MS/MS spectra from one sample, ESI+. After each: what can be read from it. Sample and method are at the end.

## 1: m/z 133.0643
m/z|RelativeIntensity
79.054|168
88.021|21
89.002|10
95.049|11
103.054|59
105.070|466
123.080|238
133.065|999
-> Composition C9H9O+; not identified further. Estimated probability 1.00. It comes off at 4.8 min.
Peak formulas, by exact mass: m/z 133.065 C9H9O+ (precursor) | m/z 105.070 C8H9+ (CO lost) | m/z 103.054 C8H7+ (CH2O lost) | m/z 79.054 C6H7+ (C3H2O lost)

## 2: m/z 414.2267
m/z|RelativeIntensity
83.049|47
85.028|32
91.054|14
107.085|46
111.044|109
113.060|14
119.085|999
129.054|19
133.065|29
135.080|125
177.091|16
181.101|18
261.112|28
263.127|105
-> Composition C24H32NO5+; not identified further. Estimated probability 0.96. It comes off at 5.3 min.
Peak formulas, by exact mass: m/z 263.127 C15H19O4+ (C9H13NO lost) | m/z 135.080 C9H11O+ | m/z 119.085 C9H11+ | m/z 111.044 C6H7O2+ | m/z 107.085 C8H11+ | m/z 83.049 C5H7O+

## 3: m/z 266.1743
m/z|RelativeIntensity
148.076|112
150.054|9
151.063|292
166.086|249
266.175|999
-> Ion C15H24NO3+, likely [M+H]+ of C15H23NO3; structure open. Estimated probability 1.00. It comes off at 5.0 min.
Peak formulas, by exact mass: m/z 266.175 C15H24NO3+ (precursor) | m/z 166.086 C9H12NO2+ (C6H12O lost) | m/z 151.063 C8H9NO2+• | m/z 148.076 C9H10NO+ (C6H14O2 lost)
Structure candidates for C15H23NO3 [M+H]+, most likely first: 2-butoxyethyl 4-(dimethylamino)benzoate, CCCCOCCOC(=O)c1ccc(N(C)C)cc1: 0.46 | 6-hydroxyhexyl 4-(dimethylamino)benzoate, CN(C)c1ccc(C(=O)OCCCCCCO)cc1: 0.23 | none of these: 0.31

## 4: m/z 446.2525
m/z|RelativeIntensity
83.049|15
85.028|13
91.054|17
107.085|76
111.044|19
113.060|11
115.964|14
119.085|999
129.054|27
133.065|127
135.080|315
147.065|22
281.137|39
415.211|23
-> Ion C25H36NO6+, likely [M+NH4]+ of C25H32O6; structure open. Estimated probability 0.90. It comes off at 4.6 min.
Peak formulas, by exact mass: m/z 135.080 C9H11O+ | m/z 133.065 C9H9O+ | m/z 119.085 C9H11+ | m/z 107.085 C8H11+
Structure candidates for C25H32O6 [M+NH4]+, most likely first: Cc1ccc(C2OC(C(O)CO)C3OC(c4ccc(C)c(C)c4)OC(C)C3O2)cc1C: 0.13 | Cc1ccc(C2OC3COC(c4ccc(C(C)C)cc4)OC3C(C(O)CO)O2)cc1C: 0.09 | Cc1ccc(C2OCC3OC(c4ccc(C(C)C)cc4)OC(C(O)CO)C3O2)cc1C: 0.05 | none of these: 0.73

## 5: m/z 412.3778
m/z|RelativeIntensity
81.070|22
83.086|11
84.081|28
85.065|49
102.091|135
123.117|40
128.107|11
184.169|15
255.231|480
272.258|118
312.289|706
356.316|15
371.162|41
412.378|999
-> Ion C25H50NO3+, likely [M+H]+ of C25H49NO3; structure open. Class: Fatty Acyls. Estimated probability 0.90. It comes off at 5.2 min.
Peak formulas, by exact mass: m/z 412.378 C25H50NO3+ (precursor) | m/z 312.289 C19H38NO2+ (C6H12O lost) | m/z 272.258 C16H34NO2+ (C9H16O lost) | m/z 255.231 C16H31O2+ (C9H19NO lost) | m/z 123.117 C9H15+ | m/z 102.091 C5H12NO+ | m/z 85.065 C5H9O+
Structure candidates for C25H49NO3 [M+H]+, most likely first: CCCCCCCCCCCCCC(=O)OCCN1C(C)(C)CC(O)CC1(C)C (in silico): 0.18 | none of these: 0.82

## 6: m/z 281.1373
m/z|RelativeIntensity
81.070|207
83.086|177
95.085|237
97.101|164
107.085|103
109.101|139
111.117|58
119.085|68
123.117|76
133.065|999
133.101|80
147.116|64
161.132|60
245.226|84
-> Composition C15H21O5+; not identified further. Estimated probability 0.99. It comes off at 4.8 min.
Peak formulas, by exact mass: m/z 161.132 C12H17+ (C3H4O5 lost) | m/z 147.116 C11H15+ (C4H6O5 lost) | m/z 133.101 C10H13+ (C5H8O5 lost) | m/z 133.065 C9H9O+ (C6H12O4 lost) | m/z 123.117 C9H15+ (C6H6O5 lost) | m/z 119.085 C9H11+ (C6H10O5 lost) | m/z 111.117 C8H15+ (C7H6O5 lost) | m/z 109.101 C8H13+ (C7H8O5 lost) | m/z 107.085 C8H11+ (C7H10O5 lost) | m/z 97.101 C7H13+ (C8H8O5 lost) | m/z 95.085 C7H11+ (C8H10O5 lost) | m/z 83.086 C6H11+ (C9H10O5 lost) | m/z 81.070 C6H9+

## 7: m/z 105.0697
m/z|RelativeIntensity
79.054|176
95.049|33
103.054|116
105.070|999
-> Composition C8H9+; not identified further. Estimated probability 1.00. It comes off at 5.1 min.
Peak formulas, by exact mass: m/z 105.070 C8H9+ (precursor) | m/z 79.054 C6H7+ (C2H2 lost)

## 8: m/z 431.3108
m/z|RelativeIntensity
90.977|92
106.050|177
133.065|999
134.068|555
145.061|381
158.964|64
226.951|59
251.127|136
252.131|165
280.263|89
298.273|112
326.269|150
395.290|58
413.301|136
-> Ion C22H43N2O6+, likely [M+H]+ of C22H42N2O6; structure open. Class: Carboxylic acids and derivatives. Estimated probability 0.99. It comes off at 5.1 min.
Peak formulas, by exact mass: m/z 413.301 C22H41N2O5+ (H2O lost) | m/z 395.290 C22H39N2O4+ (2 H2O lost) | m/z 326.269 C19H36NO3+ (C3H7NO3 lost) | m/z 298.273 C18H36NO2+ (C4H7NO4 lost) | m/z 280.263 C18H34NO+ (C4H9NO5 lost) | m/z 145.061 C5H9N2O3+ | m/z 133.065 C9H9O+ | m/z 106.050 C3H8NO3+
Structure candidates for C22H42N2O6 [M+H]+, most likely first: N-3-hydroxy-13-methyl-hexadecanoyl glycyl-serine, CC(C)CCCCCCCCCCCC(O)CC(=O)NCC(=O)NC(CO)C(=O)O: 0.18 | CCCCCCCCCCCCCCC(O)CC(=O)NCC(=O)NC(CO)C(=O)O (in silico): 0.06 | none of these: 0.76

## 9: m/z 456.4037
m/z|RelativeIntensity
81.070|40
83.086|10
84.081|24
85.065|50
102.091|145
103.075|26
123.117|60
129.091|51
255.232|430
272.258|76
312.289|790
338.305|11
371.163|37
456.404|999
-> Composition C27H54NO4+; not identified further. Class: Fatty Acyls. Estimated probability 0.99. It comes off at 5.2 min.
Peak formulas, by exact mass: m/z 456.404 C27H54NO4+ (precursor) | m/z 312.289 C19H38NO2+ (C8H16O2 lost) | m/z 272.258 C16H34NO2+ (C11H20O2 lost) | m/z 255.232 C16H31O2+ | m/z 129.091 C7H13O2+ | m/z 123.117 C9H15+ | m/z 102.091 C5H12NO+ | m/z 85.065 C5H9O+ | m/z 81.070 C6H9+

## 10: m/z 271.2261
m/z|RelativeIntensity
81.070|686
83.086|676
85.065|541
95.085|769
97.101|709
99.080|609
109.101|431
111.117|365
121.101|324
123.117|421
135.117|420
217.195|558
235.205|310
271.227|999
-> Level 3: related to the [M+H]+ ion of 12-Hydroxy lauric acid, O=C(O)CCCCCCCCCCCO, with +C4H6 (+54.0470 Da). So [M+H]+ of C16H30O3. Treat the relationship as a lead only. It comes off at 5.1 min.
Peak formulas, by exact mass: m/z 271.227 C16H31O3+ (precursor) | m/z 235.205 C16H27O+ (2 H2O lost) | m/z 217.195 C16H25+ (3 H2O lost) | m/z 135.117 C10H15+ (C6H16O3 lost) | m/z 123.117 C9H15+ (C7H16O3 lost) | m/z 121.101 C9H13+ (C7H18O3 lost) | m/z 111.117 C8H15+ (C8H16O3 lost) | m/z 109.101 C8H13+ (C8H18O3 lost) | m/z 99.080 C6H11O+ (C10H20O2 lost) | m/z 97.101 C7H13+ (C9H18O3 lost) | m/z 95.085 C7H11+ (C9H20O3 lost) | m/z 85.065 C5H9O+ (C11H22O2 lost) | m/z 83.086 C6H11+ (C10H20O3 lost) | m/z 81.070 C6H9+ (C10H22O3 lost)

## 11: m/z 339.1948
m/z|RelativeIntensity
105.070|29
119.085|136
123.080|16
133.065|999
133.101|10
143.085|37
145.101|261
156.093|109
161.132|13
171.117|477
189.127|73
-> Composition C22H27O3+; not identified further. Class: Benzene and substituted derivatives. Estimated probability 1.00. It comes off at 4.6 min.
Peak formulas, by exact mass: m/z 189.127 C13H17O+ (C9H10O2 lost) | m/z 171.117 C13H15+ (C9H12O3 lost) | m/z 156.093 C12H12+• | m/z 145.101 C11H13+ (C11H14O3 lost) | m/z 133.065 C9H9O+ | m/z 119.085 C9H11+

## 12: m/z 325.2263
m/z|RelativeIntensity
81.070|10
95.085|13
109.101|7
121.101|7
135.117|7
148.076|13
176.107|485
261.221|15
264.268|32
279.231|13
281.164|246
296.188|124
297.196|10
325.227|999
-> Composition C21H29N2O+; not identified further. Class: Benzene and substituted derivatives. Estimated probability 1.00. It comes off at 5.2 min.
Peak formulas, by exact mass: m/z 325.227 C21H29N2O+ (precursor) | m/z 296.188 C19H24N2O+• | m/z 281.164 C18H21N2O+ (C3H8 lost) | m/z 176.107 C11H14NO+ (C10H15N lost)

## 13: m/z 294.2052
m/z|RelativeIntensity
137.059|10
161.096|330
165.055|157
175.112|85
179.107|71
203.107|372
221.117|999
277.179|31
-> Composition C17H28NO3+; not identified further. Estimated probability 1.00. It comes off at 5.2 min.
Peak formulas, by exact mass: m/z 221.117 C13H17O3+ (C4H11N lost) | m/z 179.107 C11H15O2+ (C6H13NO lost) | m/z 175.112 C12H15O+ (C5H13NO2 lost) | m/z 165.055 C9H9O3+ (C8H19N lost) | m/z 161.096 C11H13O+ (C6H15NO2 lost)

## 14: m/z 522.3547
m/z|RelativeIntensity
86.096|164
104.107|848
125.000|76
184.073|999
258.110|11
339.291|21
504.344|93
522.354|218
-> Lipid: LPC 18:1 (C26H52NO7P, [M+H]+). The chain is known only by its carbons and double bonds. It comes off at 5.2 min.
Peak formulas, by exact mass: m/z 522.354 C26H53NO7P+ (precursor) | m/z 504.344 C26H51NO6P+ (H2O lost) | m/z 184.073 C5H15NO4P+ | m/z 125.000 C2H6O4P+ | m/z 104.107 C5H14NO+ | m/z 86.096 C5H12N+

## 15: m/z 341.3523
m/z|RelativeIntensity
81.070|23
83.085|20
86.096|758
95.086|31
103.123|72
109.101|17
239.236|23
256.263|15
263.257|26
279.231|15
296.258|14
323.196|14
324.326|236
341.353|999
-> Ion C21H45N2O+, likely [M+H]+ of C21H44N2O; structure open. Estimated probability 0.98. It comes off at 5.1 min.
Peak formulas, by exact mass: m/z 341.353 C21H45N2O+ (precursor) | m/z 324.326 C21H42NO+ (NH3 lost) | m/z 103.123 C5H15N2+ | m/z 95.086 C7H11+ | m/z 86.096 C5H12N+
Structure candidates for C21H44N2O [M+H]+, most likely first: N-(5-aminopentyl)hexadecanamide, CCCCCCCCCCCCCCCC(=O)NCCCCCN (in silico): 0.11 | none of these: 0.89

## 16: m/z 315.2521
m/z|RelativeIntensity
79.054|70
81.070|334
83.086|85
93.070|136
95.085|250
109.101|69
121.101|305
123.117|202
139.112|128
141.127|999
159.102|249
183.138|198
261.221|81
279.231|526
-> Ion C18H35O4+, likely [M+H]+ of C18H34O4; structure open. Estimated probability 0.96. It comes off at 4.9 min.
Peak formulas, by exact mass: m/z 279.231 C18H31O2+ (2 H2O lost) | m/z 261.221 C18H29O+ (3 H2O lost) | m/z 183.138 C11H19O2+ (C7H16O2 lost) | m/z 159.102 C8H15O3+ (C10H20O lost) | m/z 141.127 C9H17O+ (C9H18O3 lost) | m/z 139.112 C9H15O+ (C9H20O3 lost) | m/z 123.117 C9H15+ (C9H20O4 lost) | m/z 121.101 C9H13+ (C9H22O4 lost) | m/z 109.101 C8H13+ | m/z 95.085 C7H11+ | m/z 93.070 C7H9+ | m/z 83.086 C6H11+ | m/z 81.070 C6H9+ | m/z 79.054 C6H7+

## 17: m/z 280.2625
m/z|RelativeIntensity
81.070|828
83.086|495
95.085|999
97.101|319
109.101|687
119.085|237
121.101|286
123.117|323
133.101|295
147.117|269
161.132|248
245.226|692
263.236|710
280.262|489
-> Composition C18H34NO+; not identified further. Estimated probability 0.99. It comes off at 4.9 min.
Peak formulas, by exact mass: m/z 280.262 C18H34NO+ (precursor) | m/z 263.236 C18H31O+ (NH3 lost) | m/z 245.226 C18H29+ (H2O + NH3 lost) | m/z 147.117 C11H15+ (C7H19NO lost) | m/z 133.101 C10H13+ (C8H21NO lost) | m/z 123.117 C9H15+ (C9H19NO lost) | m/z 121.101 C9H13+ (C9H21NO lost) | m/z 119.085 C9H11+ (C9H23NO lost) | m/z 109.101 C8H13+ (C10H21NO lost) | m/z 97.101 C7H13+ (C11H21NO lost) | m/z 95.085 C7H11+ (C11H23NO lost) | m/z 83.086 C6H11+ (C12H23NO lost) | m/z 81.070 C6H9+ (C12H25NO lost)

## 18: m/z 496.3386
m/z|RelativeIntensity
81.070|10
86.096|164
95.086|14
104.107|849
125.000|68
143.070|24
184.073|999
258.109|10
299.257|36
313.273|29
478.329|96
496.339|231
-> [M+H]+ of LPC 16:0, C24H50NO7P (rule-based lipid annotation). It comes off at 5.0 min.
Peak formulas, by exact mass: m/z 496.339 C24H51NO7P+ (precursor) | m/z 478.329 C24H49NO6P+ (H2O lost) | m/z 184.073 C5H15NO4P+ | m/z 125.000 C2H6O4P+ | m/z 104.107 C5H14NO+ | m/z 86.096 C5H12N+

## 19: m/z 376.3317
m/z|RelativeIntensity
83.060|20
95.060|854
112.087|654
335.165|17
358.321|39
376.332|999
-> Ion C23H42N3O+, likely [M+H]+ of C23H41N3O; structure open. Class: Fatty Acyls. Estimated probability 0.98. It comes off at 5.2 min.
Peak formulas, by exact mass: m/z 376.332 C23H42N3O+ (precursor) | m/z 358.321 C23H40N3+ (H2O lost) | m/z 112.087 C5H10N3+ | m/z 95.060 C5H7N2+

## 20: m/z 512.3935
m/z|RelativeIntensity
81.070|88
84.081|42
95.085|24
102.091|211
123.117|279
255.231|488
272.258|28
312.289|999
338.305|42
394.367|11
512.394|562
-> Tentative composition C29H54NO6+. Estimated probability 0.77. It comes off at 5.3 min.
Peak formulas, by exact mass: m/z 512.394 C29H54NO6+ (precursor) | m/z 338.305 C21H40NO2+ (C8H14O4 lost) | m/z 312.289 C19H38NO2+ | m/z 255.231 C16H31O2+ | m/z 123.117 C9H15+ | m/z 102.091 C5H12NO+ | m/z 84.081 C5H10N+ | m/z 81.070 C6H9+

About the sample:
Sample origin: Homo sapiens
MS platform: Q Exactive
Preparation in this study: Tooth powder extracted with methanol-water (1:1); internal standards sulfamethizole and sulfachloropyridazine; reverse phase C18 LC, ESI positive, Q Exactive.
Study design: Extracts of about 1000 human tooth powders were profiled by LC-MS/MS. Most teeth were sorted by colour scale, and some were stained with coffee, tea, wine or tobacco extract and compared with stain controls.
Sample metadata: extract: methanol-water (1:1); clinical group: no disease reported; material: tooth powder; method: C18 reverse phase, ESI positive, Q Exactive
Study: phase2 1000 teeth
MassIVE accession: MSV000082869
